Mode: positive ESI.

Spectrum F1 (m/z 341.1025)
+++ (20-100%):
257.045 [C14H9O5+ (loss of C5H8O)],271.061 [C15H11O5+ (loss of C4H6O)],313.109 [C18H17O5+ (loss of CO)],326.079,327.081,341.103 [C19H17O6+ precursor]
++ (5-20%):
229.050 [C13H9O4+ (loss of C6H8O2)],258.049,298.085,314.112
+ (0-5%):
201.057,245.045,253.050,259.051,272.065,283.063,284.070,295.095,297.075,299.090,311.059,315.117
Annotation: The ion is C19H17O6+. Retention 277 s.

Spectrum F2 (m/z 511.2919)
+++ (20-100%):
120.081 [C8H10N+],219.149 [C13H19N2O+],265.156 [C14H21N2O3+]
++ (5-20%):
121.084,220.151,247.146 [C19H19+],267.151 [C17H19N2O+],433.210 [C26H29N2O4+ (loss of C2H10N2O)]
+ (0-5%):
72.081 [C4H10N+],103.054,181.085,237.108,242.093,248.150,266.157,268.153,295.147,296.147,412.225,434.217,435.219,493.239
Annotation: Likely formula C28H38N4O5 ([M+H]+, ion C28H39N4O5+). Class: Polypeptides. Retention 221 s.
Ranked candidates for C28H38N4O5 [M+H]+: CC(C)C(N)C(=O)NC(Cc1ccccc1)C(=O)NC(Cc1ccccc1)C(=O)NC(C(=O)O)C(C)C (in silico) (20%); Bilaid A, CC(C)C(NC(=O)C(N)Cc1ccccc1)C(=O)NC(C(=O)NC(Cc1ccccc1)C(=O)O)C(C)C (5%); none of these (75%)

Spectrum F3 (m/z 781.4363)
+++ (20-100%):
205.071 [C8H13O6+],253.195 [C19H25+],254.200,763.426 [C41H63O13+ (loss of H2O)],764.429,781.437 [C41H65O14+ precursor]
++ (5-20%):
85.029 [C4H5O2+],127.039 [C6H7O3+],129.055 [C6H9O3+],147.065 [C6H11O4+],157.102 [C12H13+],169.050 [C8H9O4+],187.061 [C8H11O5+],237.076 [C12H13O5+],255.087 [C12H15O6+],271.206 [C19H27O+],315.107 [C14H19O8+],395.294 [C27H39O2+],621.327 [C33H49O11+ (loss of C8H16O3)],622.329,705.384 [C38H57O12+ (loss of C3H8O2)],765.437
Annotation: Likely formula C41H64O14 ([M+H]+, ion C41H65O14+). Class: Steroids and steroid derivatives. Retention 267 s.

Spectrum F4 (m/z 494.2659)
+++ (20-100%):
419.234 [C26H31N2O3+ (loss of C2H5NO2)],420.237,494.265 [C28H36N3O5+ precursor]
++ (5-20%):
176.144 [C12H18N+],476.259
+ (0-5%):
137.057,148.112 [C10H14N+],161.118,188.143 [C13H18N+],225.112,268.133 [C17H18NO2+],295.119,401.223 [C26H29N2O2+ (loss of C2H7NO3)],421.240,477.264
Annotation: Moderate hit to Paraherquamide, CN1C(=O)C23CC4C1(CN2CCC3(C)O)CC1(C(=O)Nc2c1ccc1c2OC=CC(C)(C)O1)C4(C)C; C28H35N3O5 as [M+H]+. The formula is firmer than the structure. Belongs to Organoheterocyclic compounds / Azaspirodecane derivatives. Retention 195 s.

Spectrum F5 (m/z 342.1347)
+++ (20-100%):
275.056,286.072 [C15H12NO5+ (loss of C4H8)],342.134 [C19H20NO5+ precursor]
++ (5-20%):
258.076 [C14H12NO4+ (loss of C5H8O)],276.059,287.074,300.086 [C16H14NO5+ (loss of C3H6)]
+ (0-5%):
97.067,109.065 [C7H9O+],121.102,163.080,179.104,181.085,183.062,201.051,209.081,212.070,213.055 [C13H9O3+ (loss of C6H11NO2)],229.048,241.052,274.069 [C14H12NO5+ (loss of C5H8)],301.092
Annotation: The ion is C19H20NO5+. Retention 259 s.

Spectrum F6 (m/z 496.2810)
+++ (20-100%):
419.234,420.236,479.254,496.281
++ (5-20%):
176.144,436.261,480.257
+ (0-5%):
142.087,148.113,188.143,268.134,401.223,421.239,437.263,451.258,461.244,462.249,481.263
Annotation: Not annotated. Retention 232 s.

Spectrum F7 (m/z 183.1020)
+++ (20-100%):
123.079 [C8H11O+ (loss of C2H4O2)],153.055 [C8H9O3+ (loss of C2H6)],154.063,183.102 [C10H15O3+ precursor]
++ (5-20%):
67.055 [C5H7+ (loss of C5H8O3)],79.054 [C6H7+ (loss of C4H8O3)],83.013 [C4H3O2+ (loss of C6H12O)],91.054 [C7H7+ (loss of C3H8O3)],105.044,107.050 [C7H7O+ (loss of C3H8O2)],108.056,109.099,111.045,117.069 [C9H9+ (loss of CH6O3)],119.086 [C9H11+ (loss of CH2O2 + H2O)],121.065 [C8H9O+ (loss of C2H6O2)],125.057,127.040,136.052,155.065
+ (0-5%):
105.070 [C8H9+ (loss of C2H6O3)],122.070
Annotation: Likely formula C10H14O3 ([M+H]+, ion C10H15O3+). Class: Pyrans. Retention 201 s.
Ranked candidates for C10H14O3 [M+H]+: Germicidin C, CCC(C)c1cc(O)c(C)c(=O)o1 (30%); 4-hydroxy-3,6-dimethyl-5-propylpyran-2-one, CCCc1c(C)oc(=O)c(C)c1O (10%); none of these (60%)

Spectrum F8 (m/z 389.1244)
+++ (20-100%):
275.055 [C14H11O6+ (loss of C6H10O2)],286.048,290.042,303.051 [C15H11O7+ (loss of C5H10O)],304.058,305.066 [C15H13O7+ (loss of C5H8O)],329.103 [C18H17O6+ (loss of C2H4O2)]
++ (5-20%):
232.038,259.060 [C14H11O5+ (loss of C6H10O3)],260.032,261.039 [C13H9O6+ (loss of C7H12O2)],276.059,285.043,287.051,289.033 [C14H9O7+ (loss of C6H12O)],291.045,296.066,301.107 [C17H17O5+ (loss of C3H4O3)],306.070
+ (0-5%):
230.058,274.047,311.091
Annotation: Likely formula C20H20O8 ([M+H]+, ion C20H21O8+). Retention 215 s.
Ranked candidates for C20H20O8 [M+H]+: COc1c(O)c2c3c(c(O)cc(C)c3c1O)C(=O)C(O)(C(C)(C)C(C)=O)C2=O (14%); Isomer of aurantionone, COc1c(O)c2c3c(c(C)cc(O)c3c1O)C(=O)C(O)(C(C)(C)C(C)=O)C2=O (14%); peniciherqueinone, COc1c(O)c2c3c(c1O)C(=O)C1(O)C(=C3C(C)=C(O)C2=O)OC(C)C1(C)C (4%); none of these (68%)

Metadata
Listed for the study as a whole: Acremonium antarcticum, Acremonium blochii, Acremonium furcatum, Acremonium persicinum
Instrument: impact HD
Preparation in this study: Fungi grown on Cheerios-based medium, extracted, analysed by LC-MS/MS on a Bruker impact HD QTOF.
Method: LC-MS/MS, Bruker impact HD
Medium: Cheerios-based medium
Dataset: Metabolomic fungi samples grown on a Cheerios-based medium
